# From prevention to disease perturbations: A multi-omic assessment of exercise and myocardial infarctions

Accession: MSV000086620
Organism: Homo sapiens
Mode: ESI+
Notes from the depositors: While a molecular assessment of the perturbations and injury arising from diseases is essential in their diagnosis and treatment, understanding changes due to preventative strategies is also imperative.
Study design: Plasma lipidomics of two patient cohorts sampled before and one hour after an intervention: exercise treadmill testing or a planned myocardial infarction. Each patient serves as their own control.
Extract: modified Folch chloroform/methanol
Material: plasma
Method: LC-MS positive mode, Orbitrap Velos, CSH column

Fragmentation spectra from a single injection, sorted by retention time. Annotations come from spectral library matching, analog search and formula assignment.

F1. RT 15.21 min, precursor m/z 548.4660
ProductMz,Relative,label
548.4672,100,C34H62NO4+ precursor
270.2790,28,C17H36NO+
219.1743,12,C15H23O+
305.2112,3,C19H29O3+
492.4051,1,
271.2823,1,
288.2899,1,
Assignment: Level 4: C34H62NO4+.

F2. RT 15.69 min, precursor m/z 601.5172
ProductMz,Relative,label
601.5186,100,C39H69O4+ precursor
95.0852,52,C7H11+
109.1010,34,C8H13+
93.0696,29,C7H9+
121.1011,27,C9H13+
107.0854,22,C8H11+
163.1481,21,C12H19+
123.1168,19,C9H15+
135.1169,15,C10H15+
239.2370,12,C16H31O+
Assignment: Ion C39H69O4+, likely [M+H-H2O]+ of C39H70O5; structure open. Likely class: Glycerolipids.

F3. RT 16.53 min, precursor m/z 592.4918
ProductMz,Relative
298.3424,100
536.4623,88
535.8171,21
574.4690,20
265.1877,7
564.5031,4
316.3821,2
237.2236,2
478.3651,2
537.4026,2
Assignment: No annotation.

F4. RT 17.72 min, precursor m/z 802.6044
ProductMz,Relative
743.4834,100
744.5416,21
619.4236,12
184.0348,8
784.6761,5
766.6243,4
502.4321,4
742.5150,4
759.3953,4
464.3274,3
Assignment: No confident match or formula.

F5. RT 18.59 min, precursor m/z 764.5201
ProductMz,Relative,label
623.5031,100,C41H67O4+ (C2H8NO4P lost)
95.0852,14,C7H11+
313.2735,12,C19H37O3+
131.0854,12,C10H11+
91.0538,10,C7H7+
109.1009,10,C8H13+
239.2367,9,C16H31O+
119.0854,9,C9H11+
93.0695,8,C7H9+
354.2785,8,C24H36NO+
Assignment: [M+H]+ of PE 38:6, C43H74NO8P (rule-based lipid annotation).

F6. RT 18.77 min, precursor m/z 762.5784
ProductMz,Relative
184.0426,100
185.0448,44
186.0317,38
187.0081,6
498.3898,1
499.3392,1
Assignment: No confident match or formula.

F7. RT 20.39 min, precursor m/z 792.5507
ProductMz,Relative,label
651.5338,100,C43H71O4+ (C2H8NO4P lost)
95.0852,12,C7H11+
341.3049,11,C21H41O3+
184.0732,10,C5H15NO4P+
91.0539,8,C7H7+
131.0854,8,C10H11+
119.0854,7,C9H11+
109.1010,7,C8H13+
354.2786,7,C24H36NO+
117.0697,6,C9H9+
Assignment: Ion formula C45H79NO8P+; adduct and structure open. Likely class: Glycerophospholipids.

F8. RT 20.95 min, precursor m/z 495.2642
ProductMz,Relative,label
439.2036,100,C26H32O4P+ (C4H8 lost)
383.1412,79,C22H24O4P+ (C8H16 lost)
495.2666,56,C30H40O4P+ precursor
440.2071,33,
327.0786,29,C18H16O4P+ (C12H24 lost)
384.1447,22,
328.0820,6,
441.2097,3,
385.1467,2,
Assignment: Ion formula C30H40O4P+; adduct and structure open. Likely class: Organic phosphoric acids and derivatives.

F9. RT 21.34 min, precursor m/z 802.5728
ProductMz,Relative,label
184.0732,100,C5H15NO4P+
385.2736,70,C25H37O3+
418.3077,18,C22H45NO4P+
185.0767,18,
320.3310,13,C22H42N+
119.0855,5,C9H11+
91.0539,5,C7H7+
93.0695,4,C7H9+
186.0775,4,
95.0852,4,
Assignment: Ion formula C47H81NO7P+; adduct and structure open. Likely class: Glycerophospholipids.

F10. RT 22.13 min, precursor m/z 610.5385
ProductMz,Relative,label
313.2734,100,C19H37O3+
337.2734,73,C21H37O3+
339.2888,53,C21H39O3+
575.5025,52,C37H67O4+ (H2O + NH3 lost)
311.2578,51,C19H35O3+
282.2788,20,C18H36NO+
310.3099,20,C20H40NO+
95.0850,17,C7H11+
262.2525,17,C18H32N+
109.1009,12,C8H13+
Assignment: DG 34:2, C37H68O5, [M+NH4]+; diacylglycerol by its class-specific fragments.

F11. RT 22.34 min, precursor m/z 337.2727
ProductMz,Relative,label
263.2005,100,C17H27O2+ (C4H10O lost)
245.2255,82,C18H29+ (C3H8O3 lost)
319.2681,35,
95.0967,28,
121.0844,23,
149.1317,23,C11H17+ (C10H20O3 lost)
109.0701,22,
163.1481,21,C12H19+ (C9H18O3 lost)
161.1321,20,C12H17+ (C9H20O3 lost)
175.0946,20,
Assignment: Ion formula C21H37O3+; adduct and structure open.

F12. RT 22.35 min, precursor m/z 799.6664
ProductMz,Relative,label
184.0731,100,C5H15NO4P+
125.0002,4,
559.3845,4,
689.9507,3,
721.3846,3,
100.0058,3,
429.0166,3,
298.1375,3,
333.0902,3,
663.5772,3,
Assignment: Lipid: SM 41:2;O2 (C46H91N2O6P, [M+H]+). Sum composition; the individual chains are not resolved.

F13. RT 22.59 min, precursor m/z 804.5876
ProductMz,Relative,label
184.0733,100,C5H15NO4P+
385.2737,37,C25H37O3+
185.0768,13,
420.3237,9,
322.3464,8,C22H44N+
124.9997,3,
91.0539,3,
131.0854,3,
119.0854,2,
93.0695,2,
Assignment: Ion formula C47H83NO7P+; adduct and structure open. Likely class: Glycerophospholipids.

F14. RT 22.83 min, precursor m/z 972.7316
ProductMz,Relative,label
264.2682,100,C18H34N+
282.2789,16,C18H36NO+
252.2686,11,C17H34N+
630.6179,10,C42H80NO2+
612.6063,5,C42H78NO+
184.0731,5,
600.6090,2,
262.2539,2,
626.5758,1,
657.4604,1,
Assignment: Lipid Hex2Cer 42:2;O2 (C54H101NO13, [M+H]+); chains and positions are not fixed.

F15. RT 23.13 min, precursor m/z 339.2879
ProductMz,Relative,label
339.2890,100,C21H39O3+ precursor
95.0852,11,C7H11+
121.1010,10,C9H13+
135.1168,10,C10H15+
97.1008,9,C7H13+
109.1010,8,C8H13+
265.2523,7,C18H33O+ (C3H6O2 lost)
247.2419,5,C18H31+ (C3H8O3 lost)
149.1323,5,C11H17+ (C10H22O3 lost)
123.1167,4,C9H15+
Assignment: Ion formula C21H39O3+; adduct and structure open.

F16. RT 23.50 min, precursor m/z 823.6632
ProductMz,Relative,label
640.6007,100,
641.6039,44,
764.5934,44,C43H84NNaO6P+ (C3H9N lost)
765.5963,21,
146.9818,17,C2H5NaO4P+
823.6673,3,C46H93N2NaO6P+ precursor
642.6100,3,
600.6080,3,
618.6188,3,
766.5985,2,
Assignment: Ion C46H93N2NaO6P+, likely [M+Na]+ of C46H93N2O6P; structure open. Likely class: Sphingolipids.

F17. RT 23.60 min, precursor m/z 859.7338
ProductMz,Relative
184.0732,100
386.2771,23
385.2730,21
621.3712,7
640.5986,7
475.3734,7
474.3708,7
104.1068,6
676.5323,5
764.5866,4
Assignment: No annotation.

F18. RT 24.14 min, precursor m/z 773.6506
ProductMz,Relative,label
614.6220,100,C42H80NO+ (C2H10NO5P lost)
632.6333,56,C42H82NO2+ (C2H8NO4P lost)
264.2682,53,C18H34N+
392.3885,21,C26H50NO+
184.0732,17,C5H15NO4P+
368.3875,3,
121.1009,3,
135.1169,2,
521.2608,2,
712.5958,2,
Assignment: Ion formula C44H90N2O6P+; adduct and structure open. Likely class: Organic phosphoric acids and derivatives.

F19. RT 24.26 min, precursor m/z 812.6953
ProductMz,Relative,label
184.0730,100,C9H12O4+•
264.2684,18,C18H34N+
185.0765,10,
278.2844,3,
125.0000,3,
279.2865,2,
282.2801,2,C18H36NO+
104.1072,2,C5H14NO+
426.7944,2,
281.3241,1,
Assignment: HexCer 18:1;O2/24:0, C48H93NO8, [M+H]+ (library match). (hexosylceramide)

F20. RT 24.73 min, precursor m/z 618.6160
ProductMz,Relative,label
264.2683,100,C18H34N+
282.2790,22,C18H36NO+
250.2531,19,C17H32N+
252.2686,13,C17H34N+
265.2716,11,
268.2631,3,
354.3733,3,
238.2530,2,
283.2820,2,
600.6072,2,
Assignment: [M+H-H2O]+ of Cer 18:1;O2/23:0, C41H81NO3 (rule-based lipid annotation).

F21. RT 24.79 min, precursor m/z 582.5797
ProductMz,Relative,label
582.5815,100,C37H76NO3+ precursor
298.3103,39,C19H40NO+
311.2943,30,C20H39O2+
299.3138,5,
312.2979,4,
316.3210,2,C19H42NO2+
270.2792,1,
339.3255,1,
Assignment: Ion formula C37H76NO3+; adduct and structure open.

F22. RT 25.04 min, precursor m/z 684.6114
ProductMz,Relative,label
439.3778,100,C27H51O4+
467.4088,88,C29H55O4+
495.4405,78,C31H59O4+ (C10H23NO2 lost)
411.3463,65,C25H47O4+
468.4124,46,
496.4436,43,
440.3813,43,
95.0851,28,C7H11+
412.3499,27,
155.1429,24,C10H19O+
Assignment: Level 3: TG 38:0 | C41H78O6 | [M+NH4]+. Sum composition; the individual chains are not resolved.

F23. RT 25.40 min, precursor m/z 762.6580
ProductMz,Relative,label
489.3937,100,C31H53O4+
465.3937,90,C29H53O4+
467.4089,85,C29H55O4+
575.5029,47,C37H67O4+ (C10H21NO2 lost)
573.4871,45,C37H65O4+ (C10H23NO2 lost)
95.0852,36,C7H11+
135.1168,35,C10H15+
463.3779,31,C29H51O4+
517.4247,26,C33H57O4+
109.1010,25,C8H13+
Assignment: Level 3: TG 44:3 | C47H84O6 | [M+NH4]+. Sum composition; the individual chains are not resolved.

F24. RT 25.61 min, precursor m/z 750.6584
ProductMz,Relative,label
453.3932,100,C28H53O4+
491.4088,53,C31H55O4+
477.3932,45,C30H53O4+
451.3780,37,C28H51O4+
561.4873,35,C36H65O4+ (C10H23NO2 lost)
575.5027,31,C37H67O4+ (C9H21NO2 lost)
95.0852,22,C7H11+
563.5028,16,C36H67O4+ (C10H21NO2 lost)
109.1010,15,C8H13+
505.4247,13,C32H57O4+
Assignment: Level 3: TG 43:2 | C46H84O6 | [M+NH4]+. Sum composition; the individual chains are not resolved.

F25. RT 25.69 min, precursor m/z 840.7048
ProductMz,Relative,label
545.4556,100,C35H61O4+
121.1009,41,C9H13+
95.0851,37,C7H11+
543.4399,37,C35H59O4+
595.4708,31,C39H63O4+
135.1167,29,C10H15+
261.2213,25,C18H29O+
109.1009,24,C8H13+
569.4557,23,C37H61O4+
597.4868,23,C39H65O4+
Assignment: triacylglycerol; TG 50:6; C53H90O6; [M+NH4]+.

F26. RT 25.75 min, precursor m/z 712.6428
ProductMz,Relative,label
467.4092,100,C29H55O4+
439.3783,81,C27H51O4+
495.4409,57,C31H59O4+
523.4719,49,C33H63O4+ (C10H23NO2 lost)
468.4128,42,
440.3817,31,
496.4439,26,
524.4754,25,
95.0852,24,C7H11+
109.1010,16,C8H13+
Assignment: [M+NH4]+ of TG 40:0, C43H82O6 (rule-based lipid annotation). Only the total of carbons and double bonds is known.

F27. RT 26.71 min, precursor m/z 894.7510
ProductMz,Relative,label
549.4908,100,C38H63NO+•
877.7371,30,
621.4987,12,
575.4835,10,C40H63O2+
623.4883,8,
311.2496,5,
649.5310,5,
573.4990,5,
595.4690,4,C39H63O4+
293.2204,3,
Assignment: Ion formula C57H100NO6+; adduct and structure open. Likely class: Glycerolipids.

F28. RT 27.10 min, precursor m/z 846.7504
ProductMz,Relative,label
549.4439,100,
573.4675,79,
829.6711,67,
575.4349,55,
601.4789,52,
547.4714,40,C35H63O4+
811.6695,10,
577.4521,5,
603.5382,2,
548.1677,2,
Assignment: [M+NH4]+ of TG 50:3, C53H96O6 (rule-based lipid annotation). Sum composition; the individual chains are not resolved.

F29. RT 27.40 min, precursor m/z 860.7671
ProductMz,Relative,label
563.5027,100,C36H67O4+
561.4873,64,C36H65O4+
587.5020,51,C38H67O4+
601.5182,49,C39H69O4+
575.5026,44,C37H67O4+
95.0851,29,C7H11+
109.1009,22,C8H13+
121.1009,15,C9H13+
135.1166,14,C10H15+
123.1166,14,C9H15+
Assignment: Lipid: TG 51:3 (C54H98O6, [M+NH4]+). Sum composition; the individual chains are not resolved.

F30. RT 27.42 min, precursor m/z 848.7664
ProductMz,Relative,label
549.4866,100,C35H65O4+
575.5024,56,C37H67O4+
577.5177,43,C37H69O4+
603.5336,23,C39H71O4+
265.2521,14,C18H33O+
95.0851,14,C7H11+
109.1008,11,C8H13+
121.1009,8,C9H13+
135.1167,7,C10H15+
551.5013,7,C35H67O4+
Assignment: triacylglycerol; TG 50:2; C53H98O6; [M+NH4]+. Sum composition; the individual chains are not resolved.

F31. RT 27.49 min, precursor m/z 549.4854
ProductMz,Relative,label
549.4872,100,C35H65O4+ precursor
95.0852,69,C7H11+
109.1010,47,C8H13+
121.1010,31,C9H13+
135.1168,30,C10H15+
97.1008,29,C7H13+
123.1167,27,C9H15+
137.1324,16,C10H17+
111.1166,16,C8H15+
149.1324,14,C11H17+
Assignment: Ion formula C35H65O4+; adduct and structure open. Likely class: Glycerolipids.

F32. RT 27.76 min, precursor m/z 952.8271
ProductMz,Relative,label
654.5535,100,
333.2784,89,C22H37O2+
653.5482,84,C43H73O4+
603.5341,77,C39H71O4+
604.5379,72,
95.0852,70,C7H11+
315.2674,57,C22H35O+
121.1010,57,C9H13+
135.1168,52,C10H15+
109.1009,46,C8H13+
Assignment: [M+NH4]+ of TG 58:6, C61H106O6 (rule-based lipid annotation).

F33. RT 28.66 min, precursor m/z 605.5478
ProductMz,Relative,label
605.5495,100,C39H73O4+ precursor
95.0851,60,C7H11+
109.1009,42,C8H13+
97.1008,31,C7H13+
135.1167,26,C10H15+
121.1010,26,C9H13+
265.2523,23,C18H33O+
123.1167,21,C9H15+
111.1166,17,C8H15+
149.1323,13,C11H17+
Assignment: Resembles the [M+H-H2O]+ spectrum of DG 34:1 (m/z 577.5190); the precursor differs by +C2H4. That gives C39H73O4+. Treat the relationship as a lead only.

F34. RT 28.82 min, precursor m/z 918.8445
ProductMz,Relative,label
619.5499,100,C39H73NO4+•
617.6694,40,
605.5430,38,
603.5725,27,C40H75O3+
591.5612,17,
901.8316,17,
631.5655,17,C41H75O4+
645.5555,13,
577.5178,11,C37H69O4+
618.8887,4,
Assignment: Ion formula C58H112NO6+; adduct and structure open. Likely class: Glycerolipids.

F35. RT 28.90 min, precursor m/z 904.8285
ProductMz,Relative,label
605.5488,100,C39H73O4+
603.5333,64,C39H71O4+
623.5012,25,
265.2522,21,C18H33O+
601.5187,20,
95.0852,18,C7H11+
625.5150,17,
121.1008,13,C9H13+
577.5179,12,C37H69O4+
135.1166,12,C10H15+
Assignment: triacylglycerol; TG 54:2; C57H106O6; [M+NH4]+. Only the total of carbons and double bonds is known.

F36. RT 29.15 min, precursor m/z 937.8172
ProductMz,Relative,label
937.8194,100,C59H110NaO6+ precursor
633.5814,14,
655.5634,14,
627.5318,6,
653.5474,6,C41H74NaO4+
605.5504,6,C39H73O4+
631.5656,5,
625.5166,5,C39H70NaO4+
634.5856,5,
656.5674,5,
Assignment: Ion C59H110NaO6+, likely [M+Na]+ of C59H110O6; structure open. Likely class: Glycerolipids.

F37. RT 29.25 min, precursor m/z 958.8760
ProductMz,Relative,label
662.6158,100,
660.5992,98,
661.6127,80,C43H81O4+
659.5960,74,C43H79O4+
601.5178,59,C39H69O4+
602.5215,59,
95.0852,46,C7H11+
109.1010,34,C8H13+
604.5377,28,
603.5336,24,C39H71O4+
Assignment: [M+NH4]+ of TG 58:3, C61H112O6 (rule-based lipid annotation).

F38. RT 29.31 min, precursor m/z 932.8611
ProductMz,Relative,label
633.5809,100,C41H77O4+
603.5338,69,C39H71O4+
635.5962,69,C41H79O4+
631.5650,60,C41H75O4+
95.0851,45,C7H11+
634.5847,45,
659.5962,44,C43H79O4+
575.5027,40,C37H67O4+
109.1009,32,C8H13+
605.5495,29,C39H73O4+
Assignment: [M+NH4]+ of TG 56:2, C59H110O6 (rule-based lipid annotation). Sum composition; the individual chains are not resolved.

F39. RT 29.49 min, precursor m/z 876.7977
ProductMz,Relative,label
577.5174,100,C37H69O4+
603.5330,57,C39H71O4+
265.2522,17,C18H33O+
95.0851,11,C7H11+
109.1009,8,C8H13+
135.1167,7,C10H15+
121.1009,6,C9H13+
247.2419,6,C18H31+
239.2367,5,C16H31O+
579.5297,5,
Assignment: [M+NH4]+ of TG 52:2, C55H102O6 (rule-based lipid annotation).

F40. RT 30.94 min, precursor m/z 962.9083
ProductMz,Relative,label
663.6276,100,C43H83O4+
577.5177,82,C37H69O4+
689.6426,79,C45H85O4+
95.0852,19,C7H11+
661.6115,19,C43H81O4+
605.5498,17,C39H73O4+
265.2522,15,C18H33O+
109.1009,15,C8H13+
97.1008,11,C7H13+
123.1167,10,C9H15+
Assignment: [M+NH4]+ of TG 58:1, C61H116O6 (rule-based lipid annotation).
